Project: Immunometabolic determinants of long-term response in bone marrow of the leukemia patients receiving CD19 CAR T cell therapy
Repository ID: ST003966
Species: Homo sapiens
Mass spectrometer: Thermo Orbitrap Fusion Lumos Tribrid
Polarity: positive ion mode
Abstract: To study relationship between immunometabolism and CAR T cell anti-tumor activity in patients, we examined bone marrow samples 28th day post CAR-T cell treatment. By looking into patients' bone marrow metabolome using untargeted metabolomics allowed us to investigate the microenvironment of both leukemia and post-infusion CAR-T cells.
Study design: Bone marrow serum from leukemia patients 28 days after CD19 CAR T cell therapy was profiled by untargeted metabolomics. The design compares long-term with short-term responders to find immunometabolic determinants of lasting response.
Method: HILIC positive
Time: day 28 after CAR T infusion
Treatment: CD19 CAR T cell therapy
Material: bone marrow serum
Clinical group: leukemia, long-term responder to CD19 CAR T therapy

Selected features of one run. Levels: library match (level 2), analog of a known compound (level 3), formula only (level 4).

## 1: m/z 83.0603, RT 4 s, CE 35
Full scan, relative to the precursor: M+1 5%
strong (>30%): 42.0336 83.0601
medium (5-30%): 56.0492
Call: Composition C4H7N2+; not identified further. Estimated probability 0.99.
Annotated peaks: 83.0601: C4H7N2+ (precursor); 56.0492: C3H6N+ (loss of HCN); 42.0336: C2H4N+ (loss of C2H3N)

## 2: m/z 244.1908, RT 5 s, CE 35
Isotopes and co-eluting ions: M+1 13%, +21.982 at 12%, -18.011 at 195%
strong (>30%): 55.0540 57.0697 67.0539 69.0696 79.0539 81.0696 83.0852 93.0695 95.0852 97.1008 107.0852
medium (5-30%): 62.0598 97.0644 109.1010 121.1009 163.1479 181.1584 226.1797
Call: Likely formula C13H25NO3 ([M+H]+, ion C13H26NO3+). Estimated probability 0.92.
Annotated peaks: 226.1797: C13H24NO2+ (loss of H2O); 181.1584: C12H21O+ (loss of CH5NO2); 163.1479: C12H19+ (loss of CH7NO3); 121.1009: C9H13+; 109.1010: C8H13+; 107.0852: C8H11+; 97.1008: C7H13+; 97.0644: C6H9O+; 95.0852: C7H11+; 93.0695: C7H9+; 83.0852: C6H11+; 81.0696: C6H9+; 79.0539: C6H7+; 69.0696: C5H9+; 67.0539: C5H7+; 62.0598: C2H8NO+; 57.0697: C4H9+; 55.0540: C4H7+

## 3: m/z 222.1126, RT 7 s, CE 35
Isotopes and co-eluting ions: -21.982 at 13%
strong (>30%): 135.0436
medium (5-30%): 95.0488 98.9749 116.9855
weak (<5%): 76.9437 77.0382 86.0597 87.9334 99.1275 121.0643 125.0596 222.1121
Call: Composition C12H16NO3+; not identified further. Estimated probability 0.97.
Annotated peaks: 222.1121: C12H16NO3+ (precursor); 135.0436: C8H7O2+ (loss of C4H9NO); 121.0643: C8H9O+; 95.0488: C6H7O+

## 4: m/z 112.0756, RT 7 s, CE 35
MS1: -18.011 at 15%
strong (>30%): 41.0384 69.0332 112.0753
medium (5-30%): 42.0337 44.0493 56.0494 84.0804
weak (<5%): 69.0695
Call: Composition C6H10NO+; not identified further. Estimated probability 1.00.
Annotated peaks: 112.0753: C6H10NO+ (precursor); 84.0804: C5H10N+ (loss of CO); 69.0695: C5H9+ (loss of HNCO); 69.0332: C4H5O+ (loss of C2H5N); 56.0494: C3H6N+ (loss of C3H4O); 44.0493: C2H6N+ (loss of C4H4O); 42.0337: C2H4N+ (loss of C4H6O); 41.0384: C3H5+ (loss of C3H5NO)

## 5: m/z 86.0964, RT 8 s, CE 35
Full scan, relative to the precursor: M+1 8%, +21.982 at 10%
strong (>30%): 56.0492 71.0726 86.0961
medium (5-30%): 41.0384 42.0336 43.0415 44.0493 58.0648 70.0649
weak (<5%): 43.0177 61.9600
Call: Composition C5H12N+; not identified further. May be an in-source fragment. Estimated probability 1.00.
Annotated peaks: 86.0961: C5H12N+ (precursor); 70.0649: C4H8N+ (loss of CH4); 58.0648: C3H8N+ (loss of C2H4); 56.0492: C3H6N+ (loss of C2H6); 44.0493: C2H6N+ (loss of C3H6); 42.0336: C2H4N+ (loss of C3H8); 41.0384: C3H5+ (loss of C2H7N)

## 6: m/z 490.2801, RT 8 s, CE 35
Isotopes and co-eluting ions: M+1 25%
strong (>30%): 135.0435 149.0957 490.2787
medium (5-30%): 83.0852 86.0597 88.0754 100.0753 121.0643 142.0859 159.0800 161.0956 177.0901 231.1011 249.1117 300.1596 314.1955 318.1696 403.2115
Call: Composition C27H40NO7+; not identified further. Estimated probability 0.95.
Annotated peaks: 490.2787: C27H40NO7+ (precursor); 318.1696: C18H24NO4+; 314.1955: C16H28NO5+; 249.1117: C14H17O4+; 231.1011: C14H15O3+; 177.0901: C11H13O2+; 161.0956: C11H13O+; 159.0800: C11H11O+; 149.0957: C10H13O+; 142.0859: C7H12NO2+; 135.0435: C8H7O2+; 121.0643: C8H9O+; 100.0753: C5H10NO+; 88.0754: C4H10NO+; 86.0597: C4H8NO+; 83.0852: C6H11+

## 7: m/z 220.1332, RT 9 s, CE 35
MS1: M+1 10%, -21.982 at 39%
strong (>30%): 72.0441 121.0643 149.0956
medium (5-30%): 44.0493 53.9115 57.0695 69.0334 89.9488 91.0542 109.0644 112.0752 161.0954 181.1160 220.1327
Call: Composition C13H18NO2+; not identified further. Estimated probability 0.98.
Annotated peaks: 220.1327: C13H18NO2+ (precursor); 161.0954: C11H13O+ (loss of C2H5NO); 149.0956: C10H13O+ (loss of C3H5NO); 121.0643: C8H9O+ (loss of C5H9NO); 112.0752: C6H10NO+; 109.0644: C7H9O+; 91.0542: C7H7+; 72.0441: C3H6NO+; 69.0334: C4H5O+; 57.0695: C4H9+; 44.0493: C2H6N+

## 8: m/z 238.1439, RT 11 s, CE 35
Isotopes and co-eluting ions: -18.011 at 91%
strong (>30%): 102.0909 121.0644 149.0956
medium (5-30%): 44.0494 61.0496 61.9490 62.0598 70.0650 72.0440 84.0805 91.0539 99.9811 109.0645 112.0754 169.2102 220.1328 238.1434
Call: Unknown.

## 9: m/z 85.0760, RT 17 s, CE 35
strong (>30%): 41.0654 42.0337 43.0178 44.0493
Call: Composition C4H9N2+; not identified further. Estimated probability 0.95.
Annotated peaks: 44.0493: C2H6N+ (loss of C2H3N); 42.0337: C2H4N+ (loss of C2H5N)

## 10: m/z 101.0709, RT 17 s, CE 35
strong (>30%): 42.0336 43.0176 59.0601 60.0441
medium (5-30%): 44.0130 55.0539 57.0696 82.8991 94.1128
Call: Composition C4H9N2O+; not identified further. Estimated probability 1.00.
Annotated peaks: 60.0441: C2H6NO+ (loss of C2H3N); 59.0601: C2H7N2+ (loss of C2H2O); 44.0130: CH2NO+ (loss of C3H7N); 43.0176: C2H3O+ (loss of C2H6N2); 42.0336: C2H4N+ (loss of C2H5NO)

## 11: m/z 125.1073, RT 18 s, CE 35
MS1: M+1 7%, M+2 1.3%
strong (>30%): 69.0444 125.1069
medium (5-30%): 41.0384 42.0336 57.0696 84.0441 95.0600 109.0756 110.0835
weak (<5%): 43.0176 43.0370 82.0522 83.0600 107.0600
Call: Composition C7H13N2+; not identified further. Likely class: Azoles. Estimated probability 1.00.
Annotated peaks: 125.1069: C7H13N2+ (precursor); 109.0756: C6H9N2+ (loss of CH4); 95.0600: C5H7N2+ (loss of C2H6); 83.0600: C4H7N2+ (loss of C3H6); 69.0444: C3H5N2+ (loss of C4H8); 57.0696: C4H9+ (loss of C3H4N2); 42.0336: C2H4N+ (loss of C5H9N); 41.0384: C3H5+ (loss of C4H8N2)

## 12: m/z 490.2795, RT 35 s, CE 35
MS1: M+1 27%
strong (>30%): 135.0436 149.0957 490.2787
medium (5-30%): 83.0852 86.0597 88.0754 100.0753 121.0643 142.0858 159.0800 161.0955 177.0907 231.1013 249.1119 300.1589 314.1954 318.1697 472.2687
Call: Composition C27H40NO7+; not identified further. Estimated probability 0.95.
Annotated peaks: 490.2787: C27H40NO7+ (precursor); 472.2687: C27H38NO6+ (loss of H2O); 318.1697: C18H24NO4+; 314.1954: C16H28NO5+; 300.1589: C18H22NO3+; 249.1119: C14H17O4+; 231.1013: C14H15O3+; 177.0907: C11H13O2+; 161.0955: C11H13O+; 159.0800: C11H11O+; 149.0957: C10H13O+; 142.0858: C7H12NO2+; 135.0436: C8H7O2+; 121.0643: C8H9O+; 100.0753: C5H10NO+; 88.0754: C4H10NO+; 86.0597: C4H8NO+; 83.0852: C6H11+

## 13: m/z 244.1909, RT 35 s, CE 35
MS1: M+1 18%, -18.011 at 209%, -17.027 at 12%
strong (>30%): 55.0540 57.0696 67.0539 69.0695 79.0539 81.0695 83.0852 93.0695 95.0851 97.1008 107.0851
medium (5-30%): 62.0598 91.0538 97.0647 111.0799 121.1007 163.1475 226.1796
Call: Likely formula C13H25NO3 ([M+H]+, ion C13H26NO3+). Estimated probability 0.91.
Annotated peaks: 226.1796: C13H24NO2+ (loss of H2O); 163.1475: C12H19+ (loss of CH7NO3); 121.1007: C9H13+; 111.0799: C7H11O+; 107.0851: C8H11+; 97.1008: C7H13+; 97.0647: C6H9O+; 95.0851: C7H11+; 93.0695: C7H9+; 91.0538: C7H7+; 83.0852: C6H11+; 81.0695: C6H9+; 79.0539: C6H7+; 69.0695: C5H9+; 67.0539: C5H7+; 62.0598: C2H8NO+; 57.0696: C4H9+; 55.0540: C4H7+

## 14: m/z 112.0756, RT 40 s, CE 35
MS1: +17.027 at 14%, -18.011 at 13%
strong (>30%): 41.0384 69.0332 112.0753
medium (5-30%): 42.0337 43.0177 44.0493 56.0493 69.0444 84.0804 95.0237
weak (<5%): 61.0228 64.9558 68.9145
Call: Composition C6H10NO+; not identified further. Estimated probability 1.00.
Possible structures (probability): 1-(2-Hydroxyethyl)pyrrolidin-2-one, OCC[N+]1=C(O)CCC1 as [M+H-H2O]+: 0.30; N-Vinyl-2-pyrrolidone, C=CN1CCCC1=O as [M+H]+: 0.30; none of these: 0.40
Annotated peaks: 112.0753: C6H10NO+ (precursor); 84.0804: C5H10N+ (loss of CO); 69.0332: C4H5O+ (loss of C2H5N); 56.0493: C3H6N+ (loss of C3H4O); 44.0493: C2H6N+ (loss of C4H4O); 43.0177: C2H3O+ (loss of C4H7N); 42.0337: C2H4N+ (loss of C4H6O); 41.0384: C3H5+ (loss of C3H5NO)

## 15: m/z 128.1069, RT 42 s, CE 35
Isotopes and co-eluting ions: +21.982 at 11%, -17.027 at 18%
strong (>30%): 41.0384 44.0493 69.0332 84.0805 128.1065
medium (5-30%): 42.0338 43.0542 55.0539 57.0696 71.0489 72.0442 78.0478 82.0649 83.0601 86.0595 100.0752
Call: Composition C7H14NO+; not identified further. Estimated probability 0.99.
Annotated peaks: 128.1065: C7H14NO+ (precursor); 100.0752: C5H10NO+ (loss of C2H4); 86.0595: C4H8NO+ (loss of C3H6); 84.0805: C5H10N+ (loss of C2H4O); 82.0649: C5H8N+ (loss of C2H6O); 72.0442: C3H6NO+ (loss of C4H8); 71.0489: C4H7O+ (loss of C3H7N); 69.0332: C4H5O+ (loss of C3H9N); 57.0696: C4H9+ (loss of C3H5NO); 55.0539: C4H7+ (loss of C3H7NO); 44.0493: C2H6N+ (loss of C5H8O); 43.0542: C3H7+ (loss of C4H7NO); 42.0338: C2H4N+ (loss of C5H10O); 41.0384: C3H5+ (loss of C4H9NO)

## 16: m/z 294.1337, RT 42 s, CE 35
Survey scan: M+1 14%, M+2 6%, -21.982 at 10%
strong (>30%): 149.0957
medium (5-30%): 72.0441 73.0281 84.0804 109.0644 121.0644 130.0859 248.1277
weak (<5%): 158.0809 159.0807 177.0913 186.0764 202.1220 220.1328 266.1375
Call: Likely formula C15H19NO5 ([M+H]+, ion C15H20NO5+). Estimated probability 0.97.
Annotated peaks: 248.1277: C14H18NO3+ (loss of CH2O2); 202.1220: C13H16NO+ (loss of C2H4O4); 149.0957: C10H13O+; 130.0859: C6H12NO2+; 121.0644: C8H9O+; 109.0644: C7H9O+; 84.0804: C5H10N+; 73.0281: C3H5O2+; 72.0441: C3H6NO+

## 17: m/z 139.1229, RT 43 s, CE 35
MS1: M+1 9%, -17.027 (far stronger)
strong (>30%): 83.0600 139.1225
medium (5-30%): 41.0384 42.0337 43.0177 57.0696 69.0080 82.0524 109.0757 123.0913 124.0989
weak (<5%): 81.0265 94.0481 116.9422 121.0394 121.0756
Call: Composition C8H15N2+; not identified further. Estimated probability 0.99.
Annotated peaks: 139.1225: C8H15N2+ (precursor); 123.0913: C7H11N2+ (loss of CH4); 109.0757: C6H9N2+ (loss of C2H6); 83.0600: C4H7N2+ (loss of C4H8); 57.0696: C4H9+ (loss of C4H6N2); 42.0337: C2H4N+ (loss of C6H11N); 41.0384: C3H5+ (loss of C5H10N2)

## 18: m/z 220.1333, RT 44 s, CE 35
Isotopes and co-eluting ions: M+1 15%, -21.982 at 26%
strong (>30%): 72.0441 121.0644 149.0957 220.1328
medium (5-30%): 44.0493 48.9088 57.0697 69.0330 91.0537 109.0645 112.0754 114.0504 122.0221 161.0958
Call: Composition C13H18NO2+; not identified further. Estimated probability 0.98.
Annotated peaks: 220.1328: C13H18NO2+ (precursor); 161.0958: C11H13O+ (loss of C2H5NO); 149.0957: C10H13O+ (loss of C3H5NO); 121.0644: C8H9O+ (loss of C5H9NO); 112.0754: C6H10NO+; 109.0645: C7H9O+; 91.0537: C7H7+; 72.0441: C3H6NO+; 69.0330: C4H5O+; 57.0697: C4H9+; 44.0493: C2H6N+

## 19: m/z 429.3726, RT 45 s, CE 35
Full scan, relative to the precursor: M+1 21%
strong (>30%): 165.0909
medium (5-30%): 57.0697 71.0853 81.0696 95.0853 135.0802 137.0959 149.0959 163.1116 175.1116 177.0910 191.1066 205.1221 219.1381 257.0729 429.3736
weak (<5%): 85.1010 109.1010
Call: Composition C29H49O2+; not identified further. Likely class: Prenol lipids. Estimated probability 0.99.
Possible structures (probability): Cc1c(C)c2c(c(C)c1O)C=CC(C)(CCCC(C)CCCC(C)CCCC(C)C)O2 as [M+H]+: 0.12; Tocopherylquinone, CC1=C(C)C(=O)C(CCC(C)(O)CCCC(C)CCCC(C)CCCC(C)C)=C(C)C1=O as [M+H-H2O]+: 0.09; Cc1c(C)c2c(c(C)c1O)CCC(C)(CCCC(C)CCCC(C)CCCC(C)(C)O)O2 as [M+H-H2O]+: 0.04; 13-hydroxy-alpha-tocopherol, Cc1c(C)c2c(c(C)c1O)CCC(C)(CCCC(C)CCCC(C)CCCC(C)CO)O2 as [M+H-H2O]+: 0.03; none of these: 0.72
Annotated peaks: 429.3736: C29H49O2+ (precursor); 219.1381: C14H19O2+; 205.1221: C13H17O2+; 191.1066: C12H15O2+; 177.0910: C11H13O2+; 175.1116: C12H15O+; 165.0909: C10H13O2+; 163.1116: C11H15O+; 149.0959: C10H13O+; 137.0959: C9H13O+; 135.0802: C9H11O+; 109.1010: C8H13+; 95.0853: C7H11+; 85.1010: C6H13+; 81.0696: C6H9+; 71.0853: C5H11+; 57.0697: C4H9+

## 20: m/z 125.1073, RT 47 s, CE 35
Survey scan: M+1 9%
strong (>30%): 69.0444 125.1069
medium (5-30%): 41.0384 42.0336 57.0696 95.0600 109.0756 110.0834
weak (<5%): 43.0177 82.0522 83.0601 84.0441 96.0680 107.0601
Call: Composition C7H13N2+; not identified further. Likely class: Azoles. Estimated probability 1.00.
Annotated peaks: 125.1069: C7H13N2+ (precursor); 109.0756: C6H9N2+ (loss of CH4); 95.0600: C5H7N2+ (loss of C2H6); 69.0444: C3H5N2+ (loss of C4H8); 57.0696: C4H9+ (loss of C3H4N2); 42.0336: C2H4N+ (loss of C5H9N); 41.0384: C3H5+ (loss of C4H8N2)

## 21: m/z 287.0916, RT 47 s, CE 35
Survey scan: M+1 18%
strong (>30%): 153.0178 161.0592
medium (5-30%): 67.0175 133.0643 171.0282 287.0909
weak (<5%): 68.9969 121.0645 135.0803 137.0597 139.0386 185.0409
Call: [M+H]+, C16H14O5, COc1ccc(C2CC(=O)c3c(O)cc(O)cc3O2)cc1, isosakuranetin [level 2].
Annotated peaks: 287.0909: C16H15O5+ (precursor); 171.0282: C7H7O5+; 161.0592: C10H9O2+; 153.0178: C7H5O4+; 137.0597: C8H9O2+; 135.0803: C9H11O+; 133.0643: C9H9O+; 121.0645: C8H9O+; 68.9969: C3HO2+; 67.0175: C4H3O+

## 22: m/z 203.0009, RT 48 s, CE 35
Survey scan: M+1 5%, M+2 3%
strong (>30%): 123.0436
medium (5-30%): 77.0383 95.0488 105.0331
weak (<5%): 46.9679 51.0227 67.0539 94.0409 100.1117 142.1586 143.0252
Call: Precursor ion composition C7H7O5S+; no structure assigned.
Annotated peaks: 123.0436: C7H7O2+ (loss of SO3); 105.0331: C7H5O+ (loss of H2O4S); 95.0488: C6H7O+; 77.0383: C6H5+; 67.0539: C5H7+

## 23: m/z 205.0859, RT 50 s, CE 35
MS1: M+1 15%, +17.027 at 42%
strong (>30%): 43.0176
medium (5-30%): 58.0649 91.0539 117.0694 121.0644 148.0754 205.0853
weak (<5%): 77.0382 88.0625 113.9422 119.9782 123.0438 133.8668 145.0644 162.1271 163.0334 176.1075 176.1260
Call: Composition C12H13O3+; not identified further. Estimated probability 0.95.
Possible structures for C12H12O3 [M+H]+ (probability): 1-(3,5-diacetylphenyl)ethanone, CC(=O)c1cc(C(C)=O)cc(C(C)=O)c1: 0.17; none of these: 0.83
Annotated peaks: 205.0853: C12H13O3+ (precursor); 145.0644: C10H9O+ (loss of C2H4O2); 123.0438: C7H7O2+ (loss of C5H6O); 121.0644: C8H9O+ (loss of C4H4O2); 117.0694: C9H9+ (loss of C3H4O3); 91.0539: C7H7+; 43.0176: C2H3O+

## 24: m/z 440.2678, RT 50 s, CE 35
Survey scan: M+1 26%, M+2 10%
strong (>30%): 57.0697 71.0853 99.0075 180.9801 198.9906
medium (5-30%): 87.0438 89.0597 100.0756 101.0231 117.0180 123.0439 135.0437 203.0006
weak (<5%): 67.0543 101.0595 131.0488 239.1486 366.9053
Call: Composition C20H42NO7S+; not identified further. Likely class: Fatty Acyls. Estimated probability 0.99.
Annotated peaks: 239.1486: C10H23O6+; 203.0006: C7H7O5S+; 198.9906: C4H7O7S+; 180.9801: C4H5O6S+; 135.0437: C8H7O2+; 123.0439: C7H7O2+; 117.0180: C4H5O4+; 101.0595: C5H9O2+; 101.0231: C4H5O3+; 99.0075: C4H3O3+; 89.0597: C4H9O2+; 87.0438: C4H7O2+; 71.0853: C5H11+; 57.0697: C4H9+

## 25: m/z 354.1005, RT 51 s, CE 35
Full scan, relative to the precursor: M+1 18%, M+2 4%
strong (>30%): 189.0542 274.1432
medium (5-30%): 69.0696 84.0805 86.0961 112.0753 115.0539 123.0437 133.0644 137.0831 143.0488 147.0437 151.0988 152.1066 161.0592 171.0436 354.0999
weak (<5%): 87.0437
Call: Likely formula C16H19NO6S ([M+H]+, ion C16H20NO6S+). Estimated probability 0.98.
Possible structures for C16H19NO6S [M+H]+ (probability): O=C(C=CC=Cc1ccc(O)c(OS(=O)(=O)O)c1)N1CCCCC1 (in silico): 0.08; O=C(C=CC=Cc1ccc(OS(=O)(=O)O)c(O)c1)N1CCCCC1 (in silico): 0.07; none of these: 0.85
Annotated peaks: 354.0999: C16H20NO6S+ (precursor); 274.1432: C16H20NO3+ (loss of SO3); 189.0542: C11H9O3+; 171.0436: C11H7O2+; 161.0592: C10H9O2+; 152.1066: C9H14NO+; 147.0437: C9H7O2+; 143.0488: C10H7O+; 133.0644: C9H9O+; 123.0437: C7H7O2+; 115.0539: C9H7+; 112.0753: C6H10NO+; 86.0961: C5H12N+; 84.0805: C5H10N+; 69.0696: C5H9+

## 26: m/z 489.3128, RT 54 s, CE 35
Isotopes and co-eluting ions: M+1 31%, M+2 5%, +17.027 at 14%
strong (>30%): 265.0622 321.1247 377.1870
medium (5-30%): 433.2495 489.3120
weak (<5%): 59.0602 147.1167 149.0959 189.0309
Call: Likely formula C29H45O4P ([M+H]+, ion C29H46O4P+). Likely class: Organic phosphoric acids and derivatives. Estimated probability 0.94.
Possible structures for C29H45O4P [M+H]+ (probability): bis(2,4-ditert-butylphenyl) methyl phosphate, COP(=O)(Oc1ccc(C(C)(C)C)cc1C(C)(C)C)Oc1ccc(C(C)(C)C)cc1C(C)(C)C: 0.30; Cc1cc(C(C)(C)C)c(OP(=O)(O)Oc2ccc(C(C)(C)C)cc2C(C)(C)C)c(C(C)(C)C)c1 (in silico): 0.08; none of these: 0.62
Annotated peaks: 489.3120: C29H46O4P+ (precursor); 433.2495: C25H38O4P+ (loss of C4H8); 377.1870: C21H30O4P+; 321.1247: C17H22O4P+; 265.0622: C13H14O4P+; 189.0309: C7H10O4P+

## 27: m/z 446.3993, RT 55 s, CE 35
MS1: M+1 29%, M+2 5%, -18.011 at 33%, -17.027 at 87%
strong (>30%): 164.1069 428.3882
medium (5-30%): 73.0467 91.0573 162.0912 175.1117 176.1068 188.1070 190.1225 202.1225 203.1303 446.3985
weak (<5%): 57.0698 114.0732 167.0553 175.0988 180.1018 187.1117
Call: Composition C29H52NO2+; not identified further. Estimated probability 0.91.
Possible structures for C29H51NO2 [M+H]+ (probability): Cc1c(C)c2c(c(C)c1NO)CCC(C)(CCCC(C)CCCC(C)CCCC(C)C)O2: 0.18; none of these: 0.82
Annotated peaks: 446.3985: C29H52NO2+ (precursor); 428.3882: C29H50NO+ (loss of H2O); 203.1303: C13H17NO+•; 202.1225: C13H16NO+; 190.1225: C12H16NO+; 188.1070: C12H14NO+; 187.1117: C13H15O+; 180.1018: C10H14NO2+; 176.1068: C11H14NO+; 175.1117: C12H15O+; 164.1069: C10H14NO+; 162.0912: C10H12NO+; 57.0698: C4H9+

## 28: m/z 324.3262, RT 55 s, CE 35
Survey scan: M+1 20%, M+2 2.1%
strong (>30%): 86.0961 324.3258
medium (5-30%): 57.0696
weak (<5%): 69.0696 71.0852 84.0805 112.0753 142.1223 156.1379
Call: Likely formula C21H41NO ([M+H]+, ion C21H42NO+). Estimated probability 0.71.
Possible structures for C21H41NO [M+H]+ (probability): 1-piperidin-1-ylhexadecan-1-one, CCCCCCCCCCCCCCCC(=O)N1CCCCC1: 0.30; none of these: 0.70
Annotated peaks: 324.3258: C21H42NO+ (precursor); 156.1379: C9H18NO+; 86.0961: C5H12N+; 69.0696: C5H9+; 57.0696: C4H9+

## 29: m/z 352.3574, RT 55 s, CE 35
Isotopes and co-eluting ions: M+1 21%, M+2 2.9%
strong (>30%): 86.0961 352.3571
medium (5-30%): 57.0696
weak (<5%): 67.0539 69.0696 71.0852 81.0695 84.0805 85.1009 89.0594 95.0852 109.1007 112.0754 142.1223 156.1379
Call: Likely formula C23H45NO ([M+H]+, ion C23H46NO+). Likely class: Piperidines. Estimated probability 0.96.
Possible structures for C23H45NO [M+H]+ (probability): 1-piperidin-1-yloctadecan-1-one, CCCCCCCCCCCCCCCCCC(=O)N1CCCCC1 (in silico): 0.13; none of these: 0.87
Annotated peaks: 352.3571: C23H46NO+ (precursor); 156.1379: C9H18NO+; 95.0852: C7H11+; 86.0961: C5H12N+; 81.0695: C6H9+; 71.0852: C5H11+; 69.0696: C5H9+; 57.0696: C4H9+
